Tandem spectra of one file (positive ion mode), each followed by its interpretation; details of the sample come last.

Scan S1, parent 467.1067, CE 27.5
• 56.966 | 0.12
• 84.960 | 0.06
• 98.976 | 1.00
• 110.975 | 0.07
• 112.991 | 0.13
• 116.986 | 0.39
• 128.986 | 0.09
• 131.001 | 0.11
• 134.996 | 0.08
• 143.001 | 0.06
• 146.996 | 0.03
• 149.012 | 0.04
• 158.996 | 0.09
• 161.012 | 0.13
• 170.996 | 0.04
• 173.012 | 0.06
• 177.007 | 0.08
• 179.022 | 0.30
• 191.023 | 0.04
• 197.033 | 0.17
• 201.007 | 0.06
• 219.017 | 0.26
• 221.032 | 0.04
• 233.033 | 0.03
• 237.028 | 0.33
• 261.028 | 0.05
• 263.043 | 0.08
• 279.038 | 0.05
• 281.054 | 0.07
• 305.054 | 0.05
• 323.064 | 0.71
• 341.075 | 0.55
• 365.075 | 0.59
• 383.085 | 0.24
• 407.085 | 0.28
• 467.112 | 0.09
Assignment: Not annotated.

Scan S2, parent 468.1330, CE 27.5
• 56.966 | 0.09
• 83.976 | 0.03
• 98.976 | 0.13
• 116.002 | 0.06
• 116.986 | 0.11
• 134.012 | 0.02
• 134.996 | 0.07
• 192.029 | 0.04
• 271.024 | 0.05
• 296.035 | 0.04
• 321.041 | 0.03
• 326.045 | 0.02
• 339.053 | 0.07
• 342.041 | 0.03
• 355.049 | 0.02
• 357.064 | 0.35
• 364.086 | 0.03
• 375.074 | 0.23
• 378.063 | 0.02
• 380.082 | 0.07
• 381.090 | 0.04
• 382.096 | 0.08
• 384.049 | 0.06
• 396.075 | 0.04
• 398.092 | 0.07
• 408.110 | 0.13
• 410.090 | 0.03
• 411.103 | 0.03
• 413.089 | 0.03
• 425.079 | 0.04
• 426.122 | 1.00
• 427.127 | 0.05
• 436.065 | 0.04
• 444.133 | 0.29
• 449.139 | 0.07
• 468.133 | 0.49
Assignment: Unknown.

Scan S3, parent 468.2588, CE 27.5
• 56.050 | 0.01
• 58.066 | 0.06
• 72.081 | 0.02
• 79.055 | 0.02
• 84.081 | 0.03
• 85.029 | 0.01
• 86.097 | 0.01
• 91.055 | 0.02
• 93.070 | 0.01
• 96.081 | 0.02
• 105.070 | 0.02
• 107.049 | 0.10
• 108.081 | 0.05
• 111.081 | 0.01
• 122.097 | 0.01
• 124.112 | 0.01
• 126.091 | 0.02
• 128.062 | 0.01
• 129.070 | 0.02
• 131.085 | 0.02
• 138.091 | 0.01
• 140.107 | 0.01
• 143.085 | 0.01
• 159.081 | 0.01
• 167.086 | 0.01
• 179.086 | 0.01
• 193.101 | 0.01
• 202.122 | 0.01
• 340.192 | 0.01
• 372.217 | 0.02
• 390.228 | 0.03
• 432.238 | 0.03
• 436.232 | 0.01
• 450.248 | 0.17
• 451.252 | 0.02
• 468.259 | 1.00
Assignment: Likely formula C24H37NO8 ([M+H]+, ion C24H38NO8+).
Fragment ions: 56.050 C3H6N+; 58.066 C3H8N+; 72.081 C4H10N+; 79.055 C6H7+; 84.081 C5H10N+; 85.029 C4H5O2+; 86.097 C5H12N+; 91.055 C7H7+; 93.070 C7H9+; 96.081 C6H10N+; 105.070 C8H9+; 107.049 C7H7O+; 108.081 C7H10N+; 111.081 C7H11O+; 122.097 C8H12N+; 124.112 C8H14N+; 126.091 C7H12NO+; 129.070 C10H9+; 131.085 C10H11+; 138.091 C8H12NO+; 140.107 C8H14NO+; 143.085 C11H11+; 159.081 C11H11O+; 167.086 C13H11+; 179.086 C14H11+; 193.101 C15H13+; 202.122 C13H16NO+; 340.192 C21H26NO3+ (loss of C3H12O5); 372.217 C22H30NO4+ (loss of C2H8O4); 390.228 C22H32NO5+ (loss of C2H6O3); 432.238 C24H34NO6+ (loss of 2 H2O); 436.232 C23H34NO7+ (loss of CH4O); 450.248 C24H36NO7+ (loss of H2O); 468.259 C24H38NO8+ (precursor)

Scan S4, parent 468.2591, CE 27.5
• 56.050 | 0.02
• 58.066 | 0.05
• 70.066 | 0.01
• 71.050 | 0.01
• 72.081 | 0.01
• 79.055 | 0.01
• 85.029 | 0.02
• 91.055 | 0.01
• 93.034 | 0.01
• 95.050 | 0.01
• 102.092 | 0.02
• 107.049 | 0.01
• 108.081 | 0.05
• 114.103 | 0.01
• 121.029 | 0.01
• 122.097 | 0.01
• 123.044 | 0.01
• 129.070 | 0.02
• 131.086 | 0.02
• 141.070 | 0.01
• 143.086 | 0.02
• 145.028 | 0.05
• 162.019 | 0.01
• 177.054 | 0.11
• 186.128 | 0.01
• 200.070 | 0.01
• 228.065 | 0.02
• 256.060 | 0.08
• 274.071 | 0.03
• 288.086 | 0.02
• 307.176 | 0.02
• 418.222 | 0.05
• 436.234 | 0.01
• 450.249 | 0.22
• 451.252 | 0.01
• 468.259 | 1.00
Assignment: Composition C24H38NO8+; not identified further. Likely class: Prenol lipids.
Fragment ions: 56.050 C3H6N+; 58.066 C3H8N+; 70.066 C4H8N+; 71.050 C4H7O+; 72.081 C4H10N+; 79.055 C6H7+; 85.029 C4H5O2+; 91.055 C7H7+; 93.034 C6H5O+; 95.050 C6H7O+; 102.092 C5H12NO+; 107.049 C7H7O+; 108.081 C7H10N+; 121.029 C7H5O2+; 122.097 C8H12N+; 123.044 C7H7O2+; 129.070 C10H9+; 131.086 C10H11+; 141.070 C11H9+; 143.086 C11H11+; 145.028 C9H5O2+; 177.054 C10H9O3+; 186.128 C13H16N+; 200.070 C12H10NO2+; 256.060 C14H10NO4+; 307.176 C14H27O7+ (loss of C10H11NO); 418.222 C23H32NO6+ (loss of CH6O2); 436.234 C23H34NO7+ (loss of CH4O); 450.249 C24H36NO7+ (loss of H2O); 468.259 C24H38NO8+ (precursor)

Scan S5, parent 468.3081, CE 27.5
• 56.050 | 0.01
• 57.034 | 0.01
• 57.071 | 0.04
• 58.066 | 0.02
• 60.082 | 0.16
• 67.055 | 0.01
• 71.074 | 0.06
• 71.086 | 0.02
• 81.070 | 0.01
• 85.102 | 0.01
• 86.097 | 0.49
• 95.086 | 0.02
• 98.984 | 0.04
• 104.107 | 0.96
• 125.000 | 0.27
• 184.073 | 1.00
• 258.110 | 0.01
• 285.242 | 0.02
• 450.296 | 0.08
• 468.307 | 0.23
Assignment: Level 3: LPC 14:0 | C22H46NO7P | [M+H]+.
Fragment ions: 60.082 C3H10N+; 86.097 C5H12N+; 104.107 C5H14NO+; 125.000 C2H6O4P+; 184.073 C5H15NO4P+; 468.307 C22H47NO7P+ (precursor)

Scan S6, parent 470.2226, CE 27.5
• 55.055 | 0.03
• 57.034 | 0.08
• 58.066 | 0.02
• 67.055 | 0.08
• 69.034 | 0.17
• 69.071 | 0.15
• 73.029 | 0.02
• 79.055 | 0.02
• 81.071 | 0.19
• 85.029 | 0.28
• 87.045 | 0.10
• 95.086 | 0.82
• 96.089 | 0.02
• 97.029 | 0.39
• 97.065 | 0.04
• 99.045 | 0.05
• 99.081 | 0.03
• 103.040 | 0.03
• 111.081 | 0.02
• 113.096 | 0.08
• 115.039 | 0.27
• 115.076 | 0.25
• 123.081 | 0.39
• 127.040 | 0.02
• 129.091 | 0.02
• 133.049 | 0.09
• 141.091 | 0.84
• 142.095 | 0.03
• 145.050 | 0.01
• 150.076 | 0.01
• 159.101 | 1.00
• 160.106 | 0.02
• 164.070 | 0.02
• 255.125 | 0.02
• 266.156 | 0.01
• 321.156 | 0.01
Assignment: Likely formula C19H32O12 ([M+NH4]+, ion C19H36NO12+).
Fragment ions: 57.034 C3H5O+; 67.055 C5H7+; 69.034 C4H5O+; 69.071 C5H9+; 81.071 C6H9+; 85.029 C4H5O2+; 87.045 C4H7O2+; 95.086 C7H11+; 97.029 C5H5O2+; 97.065 C6H9O+; 99.045 C5H7O2+; 113.096 C7H13O+; 115.039 C5H7O3+; 115.076 C6H11O2+; 123.081 C8H11O+; 133.049 C5H9O4+; 141.091 C8H13O2+; 159.101 C8H15O3+
Possible structures for C19H32O12 [M+NH4]+ (probability): CC(OC1OC(COC2OCC(O)(CO)C2O)C(O)C(O)C1O)C1CC(=O)OC1(C)C: 13%; other: 87%

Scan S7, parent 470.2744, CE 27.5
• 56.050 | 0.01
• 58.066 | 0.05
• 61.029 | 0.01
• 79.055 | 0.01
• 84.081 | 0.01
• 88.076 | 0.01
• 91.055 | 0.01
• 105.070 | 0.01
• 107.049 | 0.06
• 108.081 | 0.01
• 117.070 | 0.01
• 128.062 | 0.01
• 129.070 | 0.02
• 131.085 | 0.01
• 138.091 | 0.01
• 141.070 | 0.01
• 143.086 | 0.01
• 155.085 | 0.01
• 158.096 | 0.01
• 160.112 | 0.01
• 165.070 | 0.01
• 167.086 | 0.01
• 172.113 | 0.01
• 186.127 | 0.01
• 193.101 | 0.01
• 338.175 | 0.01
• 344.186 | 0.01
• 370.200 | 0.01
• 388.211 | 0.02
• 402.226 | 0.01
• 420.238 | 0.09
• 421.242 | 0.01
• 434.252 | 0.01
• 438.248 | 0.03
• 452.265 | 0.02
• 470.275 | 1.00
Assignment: Likely formula C24H39NO8 ([M+H]+, ion C24H40NO8+).
Fragment ions: 56.050 C3H6N+; 58.066 C3H8N+; 61.029 C2H5O2+; 79.055 C6H7+; 84.081 C5H10N+; 88.076 C4H10NO+; 91.055 C7H7+; 105.070 C8H9+; 107.049 C7H7O+; 108.081 C7H10N+; 117.070 C9H9+; 129.070 C10H9+; 131.085 C10H11+; 138.091 C8H12NO+; 141.070 C11H9+; 143.086 C11H11+; 155.085 C12H11+; 158.096 C11H12N+; 160.112 C11H14N+; 165.070 C13H9+; 167.086 C13H11+; 172.113 C12H14N+; 186.127 C13H16N+; 193.101 C15H13+; 338.175 C21H24NO3+ (loss of C3H16O5); 370.200 C19H30O7+•; 388.211 C22H30NO5+ (loss of C2H10O3); 402.226 C20H34O8+•; 420.238 C23H34NO6+ (loss of CH6O2); 438.248 C23H36NO7+ (loss of CH4O); 452.265 C24H38NO7+ (loss of H2O); 470.275 C24H40NO8+ (precursor)

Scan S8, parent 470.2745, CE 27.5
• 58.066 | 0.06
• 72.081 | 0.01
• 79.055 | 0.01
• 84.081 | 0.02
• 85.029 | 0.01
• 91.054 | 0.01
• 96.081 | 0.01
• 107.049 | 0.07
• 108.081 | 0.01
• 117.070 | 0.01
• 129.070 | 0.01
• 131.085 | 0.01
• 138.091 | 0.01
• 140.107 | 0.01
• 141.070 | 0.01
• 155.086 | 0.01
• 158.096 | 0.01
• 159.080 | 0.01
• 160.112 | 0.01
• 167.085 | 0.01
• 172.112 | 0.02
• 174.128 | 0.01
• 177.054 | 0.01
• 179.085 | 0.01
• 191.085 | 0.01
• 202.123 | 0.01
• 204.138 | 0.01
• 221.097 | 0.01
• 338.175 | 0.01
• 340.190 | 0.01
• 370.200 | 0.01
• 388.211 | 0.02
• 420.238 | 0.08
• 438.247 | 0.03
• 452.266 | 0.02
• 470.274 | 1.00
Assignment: Likely formula C24H39NO8 ([M+H]+, ion C24H40NO8+).
Fragment ions: 58.066 C3H8N+; 72.081 C4H10N+; 79.055 C6H7+; 84.081 C5H10N+; 85.029 C4H5O2+; 91.054 C7H7+; 96.081 C6H10N+; 107.049 C7H7O+; 108.081 C7H10N+; 117.070 C9H9+; 129.070 C10H9+; 131.085 C10H11+; 138.091 C8H12NO+; 140.107 C8H14NO+; 141.070 C11H9+; 155.086 C12H11+; 158.096 C11H12N+; 159.080 C11H11O+; 160.112 C11H14N+; 167.085 C13H11+; 172.112 C12H14N+; 174.128 C12H16N+; 177.054 C10H9O3+; 179.085 C14H11+; 191.085 C15H11+; 202.123 C13H16NO+; 204.138 C13H18NO+; 221.097 C16H13O+; 338.175 C21H24NO3+ (loss of C3H16O5); 340.190 C21H26NO3+ (loss of C3H14O5); 370.200 C19H30O7+•; 388.211 C22H30NO5+ (loss of C2H10O3); 420.238 C23H34NO6+ (loss of CH6O2); 452.266 C24H38NO7+ (loss of H2O); 470.274 C24H40NO8+ (precursor)

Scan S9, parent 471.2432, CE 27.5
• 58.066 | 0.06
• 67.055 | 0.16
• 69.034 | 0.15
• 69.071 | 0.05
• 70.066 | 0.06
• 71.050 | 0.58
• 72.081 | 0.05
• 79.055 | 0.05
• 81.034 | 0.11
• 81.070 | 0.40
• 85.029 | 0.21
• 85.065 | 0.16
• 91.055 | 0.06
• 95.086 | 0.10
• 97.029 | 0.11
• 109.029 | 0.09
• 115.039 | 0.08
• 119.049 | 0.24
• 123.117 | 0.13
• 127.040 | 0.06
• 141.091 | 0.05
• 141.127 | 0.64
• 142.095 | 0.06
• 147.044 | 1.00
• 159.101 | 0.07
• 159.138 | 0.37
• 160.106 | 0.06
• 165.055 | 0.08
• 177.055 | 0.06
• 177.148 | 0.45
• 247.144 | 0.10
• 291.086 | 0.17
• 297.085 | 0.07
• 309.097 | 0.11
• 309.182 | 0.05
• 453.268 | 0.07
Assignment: Likely formula C20H38O12 ([M+H]+, ion C20H39O12+).
Fragment ions: 67.055 C5H7+; 69.034 C4H5O+; 69.071 C5H9+; 71.050 C4H7O+; 79.055 C6H7+; 81.034 C5H5O+; 81.070 C6H9+; 85.029 C4H5O2+; 85.065 C5H9O+; 91.055 C7H7+; 95.086 C7H11+; 97.029 C5H5O2+; 109.029 C6H5O2+; 115.039 C5H7O3+; 119.049 C8H7O+; 123.117 C9H15+; 127.040 C6H7O3+; 141.091 C8H13O2+; 141.127 C9H17O+; 147.044 C9H7O2+; 159.101 C8H15O3+; 159.138 C9H19O2+; 165.055 C9H9O3+; 177.055 C10H9O3+; 177.148 C9H21O3+

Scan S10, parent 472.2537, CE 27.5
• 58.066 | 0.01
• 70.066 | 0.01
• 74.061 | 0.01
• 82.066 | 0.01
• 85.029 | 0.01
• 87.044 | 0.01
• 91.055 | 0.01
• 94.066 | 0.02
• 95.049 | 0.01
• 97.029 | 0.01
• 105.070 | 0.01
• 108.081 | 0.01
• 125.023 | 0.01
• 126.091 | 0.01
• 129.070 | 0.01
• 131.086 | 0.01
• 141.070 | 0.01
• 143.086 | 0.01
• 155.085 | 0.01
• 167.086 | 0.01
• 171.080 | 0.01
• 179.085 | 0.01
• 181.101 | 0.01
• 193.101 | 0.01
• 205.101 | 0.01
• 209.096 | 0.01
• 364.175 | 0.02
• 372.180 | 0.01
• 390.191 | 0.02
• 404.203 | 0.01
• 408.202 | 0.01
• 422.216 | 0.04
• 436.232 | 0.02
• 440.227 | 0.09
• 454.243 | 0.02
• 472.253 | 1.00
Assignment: Composition C23H38NO9+; not identified further. Likely class: Prenol lipids.
Fragment ions: 58.066 C3H8N+; 70.066 C4H8N+; 74.061 C3H8NO+; 82.066 C5H8N+; 85.029 C4H5O2+; 87.044 C4H7O2+; 91.055 C7H7+; 94.066 C6H8N+; 95.049 C6H7O+; 97.029 C5H5O2+; 105.070 C8H9+; 108.081 C7H10N+; 125.023 C6H5O3+; 126.091 C7H12NO+; 129.070 C10H9+; 131.086 C10H11+; 141.070 C11H9+; 143.086 C11H11+; 155.085 C12H11+; 167.086 C13H11+; 171.080 C12H11O+; 179.085 C14H11+; 181.101 C14H13+; 193.101 C15H13+; 205.101 C16H13+; 209.096 C15H13O+; 372.180 C21H26NO5+ (loss of C2H12O4); 390.191 C21H28NO6+ (loss of C2H10O3); 404.203 C19H32O9+•; 408.202 C21H30NO7+ (loss of C2H8O2); 422.216 C22H32NO7+ (loss of CH6O2); 436.232 C23H34NO7+ (loss of 2 H2O); 440.227 C22H34NO8+ (loss of CH4O); 454.243 C23H36NO8+ (loss of H2O); 472.253 C23H38NO9+ (precursor)

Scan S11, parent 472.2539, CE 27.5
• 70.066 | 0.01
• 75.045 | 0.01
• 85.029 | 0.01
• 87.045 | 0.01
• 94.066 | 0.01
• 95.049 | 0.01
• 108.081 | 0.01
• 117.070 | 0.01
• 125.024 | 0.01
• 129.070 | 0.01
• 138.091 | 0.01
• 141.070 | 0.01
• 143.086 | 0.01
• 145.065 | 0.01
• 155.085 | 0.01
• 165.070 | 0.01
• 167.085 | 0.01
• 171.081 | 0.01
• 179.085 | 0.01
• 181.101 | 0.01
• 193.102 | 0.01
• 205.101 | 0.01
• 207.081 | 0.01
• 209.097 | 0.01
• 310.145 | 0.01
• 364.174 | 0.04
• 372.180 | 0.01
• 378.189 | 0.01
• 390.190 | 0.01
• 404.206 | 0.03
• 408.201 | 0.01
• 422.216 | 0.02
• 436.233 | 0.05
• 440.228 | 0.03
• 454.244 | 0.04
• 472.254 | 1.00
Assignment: Composition C23H38NO9+; not identified further.
Fragment ions: 70.066 C4H8N+; 75.045 C3H7O2+; 85.029 C4H5O2+; 87.045 C4H7O2+; 94.066 C6H8N+; 95.049 C6H7O+; 108.081 C7H10N+; 117.070 C9H9+; 125.024 C6H5O3+; 129.070 C10H9+; 138.091 C8H12NO+; 141.070 C11H9+; 143.086 C11H11+; 145.065 C10H9O+; 155.085 C12H11+; 165.070 C13H9+; 167.085 C13H11+; 171.081 C12H11O+; 179.085 C14H11+; 181.101 C14H13+; 193.102 C15H13+; 205.101 C16H13+; 207.081 C15H11O+; 209.097 C15H13O+; 372.180 C21H26NO5+ (loss of C2H12O4); 390.190 C21H28NO6+ (loss of C2H10O3); 404.206 C22H30NO6+ (loss of CH8O3); 408.201 C21H30NO7+ (loss of C2H8O2); 422.216 C22H32NO7+ (loss of CH6O2); 436.233 C23H34NO7+ (loss of 2 H2O); 440.228 C22H34NO8+ (loss of CH4O); 454.244 C23H36NO8+ (loss of H2O); 472.254 C23H38NO9+ (precursor)

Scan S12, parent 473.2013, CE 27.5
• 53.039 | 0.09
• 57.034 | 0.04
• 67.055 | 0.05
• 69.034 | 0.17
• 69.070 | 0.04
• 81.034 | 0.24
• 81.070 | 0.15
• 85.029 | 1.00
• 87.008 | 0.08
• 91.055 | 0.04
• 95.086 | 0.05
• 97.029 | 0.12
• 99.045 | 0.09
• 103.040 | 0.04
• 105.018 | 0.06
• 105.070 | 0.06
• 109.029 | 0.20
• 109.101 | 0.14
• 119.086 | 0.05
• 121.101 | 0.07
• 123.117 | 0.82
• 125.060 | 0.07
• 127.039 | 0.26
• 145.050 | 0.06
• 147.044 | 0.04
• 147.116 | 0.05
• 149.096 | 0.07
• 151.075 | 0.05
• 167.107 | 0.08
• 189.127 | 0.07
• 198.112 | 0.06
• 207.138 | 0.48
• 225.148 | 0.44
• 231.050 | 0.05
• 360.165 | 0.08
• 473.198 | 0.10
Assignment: Likely formula C22H32O11 ([M+H]+, ion C22H33O11+).
Fragment ions: 53.039 C4H5+; 67.055 C5H7+; 69.034 C4H5O+; 69.070 C5H9+; 81.034 C5H5O+; 81.070 C6H9+; 85.029 C4H5O2+; 87.008 C3H3O3+; 95.086 C7H11+; 97.029 C5H5O2+; 99.045 C5H7O2+; 105.018 C3H5O4+; 105.070 C8H9+; 109.029 C6H5O2+; 109.101 C8H13+; 119.086 C9H11+; 121.101 C9H13+; 123.117 C9H15+; 125.060 C7H9O2+; 127.039 C6H7O3+; 145.050 C6H9O4+; 147.044 C9H7O2+; 147.116 C11H15+; 149.096 C10H13O+; 151.075 C9H11O2+; 167.107 C10H15O2+; 189.127 C13H17O+; 207.138 C13H19O2+; 225.148 C13H21O3+; 231.050 C9H11O7+; 473.198 C22H33O11+ (precursor)

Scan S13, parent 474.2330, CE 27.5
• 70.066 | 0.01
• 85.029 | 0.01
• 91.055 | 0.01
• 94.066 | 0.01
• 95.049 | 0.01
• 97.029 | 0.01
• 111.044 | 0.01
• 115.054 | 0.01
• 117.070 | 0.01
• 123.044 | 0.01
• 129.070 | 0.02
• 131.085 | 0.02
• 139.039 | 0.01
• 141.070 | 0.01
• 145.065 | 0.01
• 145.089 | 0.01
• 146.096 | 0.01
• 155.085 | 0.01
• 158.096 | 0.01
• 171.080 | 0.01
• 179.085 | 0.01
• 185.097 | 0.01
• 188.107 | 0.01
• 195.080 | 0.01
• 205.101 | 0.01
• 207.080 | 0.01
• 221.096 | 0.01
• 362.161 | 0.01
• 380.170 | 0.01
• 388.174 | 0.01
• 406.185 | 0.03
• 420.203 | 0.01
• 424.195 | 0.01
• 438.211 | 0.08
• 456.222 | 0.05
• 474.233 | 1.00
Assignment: Composition C22H36NO10+; not identified further. Likely class: Prenol lipids.
Fragment ions: 70.066 C4H8N+; 85.029 C4H5O2+; 91.055 C7H7+; 94.066 C6H8N+; 95.049 C6H7O+; 97.029 C5H5O2+; 111.044 C6H7O2+; 115.054 C9H7+; 117.070 C9H9+; 123.044 C7H7O2+; 129.070 C10H9+; 131.085 C10H11+; 139.039 C7H7O3+; 141.070 C11H9+; 145.065 C10H9O+; 145.089 C10H11N+•; 146.096 C10H12N+; 155.085 C12H11+; 158.096 C11H12N+; 171.080 C12H11O+; 179.085 C14H11+; 185.097 C13H13O+; 188.107 C12H14NO+; 195.080 C14H11O+; 205.101 C16H13+; 207.080 C15H11O+; 221.096 C16H13O+; 362.161 C19H24NO6+ (loss of C3H12O4); 380.170 C19H26NO7+ (loss of C3H10O3); 388.174 C18H28O9+•; 406.185 C21H28NO7+ (loss of CH8O3); 420.203 C22H30NO7+ (loss of 3 H2O); 424.195 C21H30NO8+ (loss of CH6O2); 438.211 C22H32NO8+ (loss of 2 H2O); 456.222 C22H34NO9+ (loss of H2O); 474.233 C22H36NO10+ (precursor)

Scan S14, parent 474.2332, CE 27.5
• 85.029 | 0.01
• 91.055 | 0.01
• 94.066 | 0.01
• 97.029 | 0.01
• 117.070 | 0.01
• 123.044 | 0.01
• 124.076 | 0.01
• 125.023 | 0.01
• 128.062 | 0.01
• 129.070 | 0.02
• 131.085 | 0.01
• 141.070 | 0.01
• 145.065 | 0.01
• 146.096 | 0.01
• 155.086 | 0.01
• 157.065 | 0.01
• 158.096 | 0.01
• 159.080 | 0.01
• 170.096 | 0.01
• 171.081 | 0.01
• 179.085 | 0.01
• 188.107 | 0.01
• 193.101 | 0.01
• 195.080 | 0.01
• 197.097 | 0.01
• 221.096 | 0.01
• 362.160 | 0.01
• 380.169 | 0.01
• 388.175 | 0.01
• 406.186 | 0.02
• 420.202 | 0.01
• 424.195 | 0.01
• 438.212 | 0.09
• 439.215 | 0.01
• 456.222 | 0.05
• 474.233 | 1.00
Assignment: Composition C22H36NO10+; not identified further.
Fragment ions: 85.029 C4H5O2+; 91.055 C7H7+; 94.066 C6H8N+; 97.029 C5H5O2+; 117.070 C9H9+; 123.044 C7H7O2+; 124.076 C7H10NO+; 125.023 C6H5O3+; 129.070 C10H9+; 131.085 C10H11+; 141.070 C11H9+; 145.065 C10H9O+; 146.096 C10H12N+; 155.086 C12H11+; 157.065 C11H9O+; 158.096 C11H12N+; 159.080 C11H11O+; 170.096 C12H12N+; 171.081 C12H11O+; 179.085 C14H11+; 188.107 C12H14NO+; 193.101 C15H13+; 195.080 C14H11O+; 197.097 C14H13O+; 221.096 C16H13O+; 362.160 C19H24NO6+ (loss of C3H12O4); 380.169 C19H26NO7+ (loss of C3H10O3); 388.175 C21H26NO6+ (loss of CH10O4); 406.186 C21H28NO7+ (loss of CH8O3); 420.202 C22H30NO7+ (loss of 3 H2O); 424.195 C21H30NO8+ (loss of CH6O2); 438.212 C22H32NO8+ (loss of 2 H2O); 456.222 C22H34NO9+ (loss of H2O); 474.233 C22H36NO10+ (precursor)

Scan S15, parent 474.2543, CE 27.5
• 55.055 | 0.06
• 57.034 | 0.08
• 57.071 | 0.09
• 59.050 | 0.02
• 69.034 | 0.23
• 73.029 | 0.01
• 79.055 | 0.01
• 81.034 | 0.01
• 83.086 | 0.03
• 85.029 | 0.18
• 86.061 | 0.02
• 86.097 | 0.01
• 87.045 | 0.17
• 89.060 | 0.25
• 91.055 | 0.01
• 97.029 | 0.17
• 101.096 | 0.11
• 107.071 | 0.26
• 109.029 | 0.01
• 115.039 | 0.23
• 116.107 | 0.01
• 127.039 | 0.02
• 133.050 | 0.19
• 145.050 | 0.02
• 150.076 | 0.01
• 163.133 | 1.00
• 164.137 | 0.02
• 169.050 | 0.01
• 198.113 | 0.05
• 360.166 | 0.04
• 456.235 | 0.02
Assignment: Likely formula C19H36O12 ([M+NH4]+, ion C19H40NO12+).
Fragment ions: 55.055 C4H7+; 57.034 C3H5O+; 57.071 C4H9+; 69.034 C4H5O+; 85.029 C4H5O2+; 87.045 C4H7O2+; 89.060 C4H9O2+; 97.029 C5H5O2+; 101.096 C6H13O+; 107.071 C4H11O3+; 115.039 C5H7O3+; 133.050 C5H9O4+; 163.133 C8H19O3+; 198.113 C10H16NO3+; 360.166 C16H26NO8+ (loss of C3H14O4)

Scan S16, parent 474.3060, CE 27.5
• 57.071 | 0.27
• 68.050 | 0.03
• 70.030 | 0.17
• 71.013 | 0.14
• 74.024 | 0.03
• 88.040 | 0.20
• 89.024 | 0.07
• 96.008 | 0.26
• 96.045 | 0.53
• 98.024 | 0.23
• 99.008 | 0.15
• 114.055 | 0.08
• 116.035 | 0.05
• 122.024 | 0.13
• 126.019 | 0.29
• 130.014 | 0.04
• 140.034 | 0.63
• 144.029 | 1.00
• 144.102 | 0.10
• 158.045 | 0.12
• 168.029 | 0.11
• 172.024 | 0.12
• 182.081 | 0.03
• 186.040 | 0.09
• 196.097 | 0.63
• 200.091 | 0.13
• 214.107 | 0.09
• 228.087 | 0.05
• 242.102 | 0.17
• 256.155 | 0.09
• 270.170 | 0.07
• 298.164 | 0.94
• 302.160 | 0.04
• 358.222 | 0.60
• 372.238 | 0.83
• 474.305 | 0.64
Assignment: Likely formula C24H43NO8 ([M+H]+, ion C24H44NO8+).
Fragment ions: 57.071 C4H9+; 70.030 C3H4NO+; 71.013 C3H3O2+; 88.040 C3H6NO2+; 89.024 C3H5O3+; 96.008 C4H2NO2+; 96.045 C5H6NO+; 98.024 C4H4NO2+; 99.008 C4H3O3+; 114.055 C5H8NO2+; 116.035 C4H6NO3+; 122.024 C6H4NO2+; 126.019 C5H4NO3+; 140.034 C6H6NO3+; 144.029 C5H6NO4+; 144.102 C7H14NO2+; 158.045 C6H8NO4+; 168.029 C7H6NO4+; 172.024 C6H6NO5+; 186.040 C7H8NO5+; 196.097 C10H14NO3+; 200.091 C9H14NO4+; 214.107 C10H16NO4+; 228.087 C10H14NO5+; 242.102 C11H16NO5+; 256.155 C13H22NO4+; 270.170 C14H24NO4+; 298.164 C15H24NO5+ (loss of C9H20O3); 358.222 C18H32NO6+ (loss of C6H12O2); 372.238 C19H34NO6+ (loss of C5H10O2); 474.305 C24H44NO8+ (precursor)
Possible structures for C24H43NO8 [M+H]+ (probability): CCCCOC(=O)CC(NC(CC(=O)OCCCC)C(=O)OCCCC)C(=O)OCCCC (in silico): 16%; other: 84%

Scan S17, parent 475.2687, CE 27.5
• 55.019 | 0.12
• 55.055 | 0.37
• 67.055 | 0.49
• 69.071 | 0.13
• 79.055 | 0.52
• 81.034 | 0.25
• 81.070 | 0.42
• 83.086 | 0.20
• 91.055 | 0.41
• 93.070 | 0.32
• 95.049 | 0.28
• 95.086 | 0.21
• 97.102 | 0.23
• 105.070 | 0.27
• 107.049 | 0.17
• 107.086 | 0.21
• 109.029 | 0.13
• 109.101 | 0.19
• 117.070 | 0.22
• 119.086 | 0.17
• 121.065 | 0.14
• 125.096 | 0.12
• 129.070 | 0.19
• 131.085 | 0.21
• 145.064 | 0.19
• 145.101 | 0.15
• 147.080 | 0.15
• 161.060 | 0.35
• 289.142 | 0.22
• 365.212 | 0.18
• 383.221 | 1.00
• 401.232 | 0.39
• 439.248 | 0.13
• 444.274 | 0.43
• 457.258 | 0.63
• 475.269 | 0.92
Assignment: Composition C27H39O7+; not identified further.
Fragment ions: 55.019 C3H3O+; 55.055 C4H7+; 67.055 C5H7+; 69.071 C5H9+; 79.055 C6H7+; 81.034 C5H5O+; 81.070 C6H9+; 83.086 C6H11+; 91.055 C7H7+; 93.070 C7H9+; 95.049 C6H7O+; 95.086 C7H11+; 97.102 C7H13+; 105.070 C8H9+; 107.049 C7H7O+; 107.086 C8H11+; 109.029 C6H5O2+; 109.101 C8H13+; 117.070 C9H9+; 119.086 C9H11+; 121.065 C8H9O+; 125.096 C8H13O+; 129.070 C10H9+; 131.085 C10H11+; 145.064 C10H9O+; 145.101 C11H13+; 147.080 C10H11O+; 161.060 C10H9O2+; 289.142 C17H21O4+ (loss of C10H18O3); 365.212 C24H29O3+ (loss of C3H10O4); 383.221 C24H31O4+ (loss of C3H8O3); 401.232 C24H33O5+ (loss of C3H6O2); 439.248 C27H35O5+ (loss of 2 H2O); 457.258 C27H37O6+ (loss of H2O); 475.269 C27H39O7+ (precursor)

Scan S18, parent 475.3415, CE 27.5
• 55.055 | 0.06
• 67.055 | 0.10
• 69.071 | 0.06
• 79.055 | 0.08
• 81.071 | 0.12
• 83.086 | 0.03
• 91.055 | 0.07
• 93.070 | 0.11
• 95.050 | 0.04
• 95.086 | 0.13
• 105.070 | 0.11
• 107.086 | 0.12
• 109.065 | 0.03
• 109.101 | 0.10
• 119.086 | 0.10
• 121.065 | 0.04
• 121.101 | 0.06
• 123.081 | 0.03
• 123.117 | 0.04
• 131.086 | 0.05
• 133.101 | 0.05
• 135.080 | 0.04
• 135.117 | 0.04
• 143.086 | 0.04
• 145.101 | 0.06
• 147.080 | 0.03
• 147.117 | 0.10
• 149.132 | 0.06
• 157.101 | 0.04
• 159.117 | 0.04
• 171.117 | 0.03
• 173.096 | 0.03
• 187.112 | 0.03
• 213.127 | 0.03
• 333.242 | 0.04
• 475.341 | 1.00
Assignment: Tentative composition C29H47O5+.
Fragment ions: 55.055 C4H7+; 67.055 C5H7+; 69.071 C5H9+; 79.055 C6H7+; 81.071 C6H9+; 83.086 C6H11+; 91.055 C7H7+; 93.070 C7H9+; 95.050 C6H7O+; 95.086 C7H11+; 105.070 C8H9+; 107.086 C8H11+; 109.065 C7H9O+; 109.101 C8H13+; 119.086 C9H11+; 121.065 C8H9O+; 121.101 C9H13+; 123.081 C8H11O+; 123.117 C9H15+; 131.086 C10H11+; 133.101 C10H13+; 135.080 C9H11O+; 135.117 C10H15+; 143.086 C11H11+; 145.101 C11H13+; 147.080 C10H11O+; 147.117 C11H15+; 149.132 C11H17+; 157.101 C12H13+; 159.117 C12H15+; 171.117 C13H15+; 173.096 C12H13O+; 187.112 C13H15O+; 213.127 C15H17O+; 333.242 C21H33O3+ (loss of C8H14O2); 475.341 C29H47O5+ (precursor)

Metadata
Source given for the study: Aconitum carmichaelii
Acquired on: Q Exactive
Dataset: Reference metabolome of Aconitum carmichaelii, several tissues, redundant spectra removed
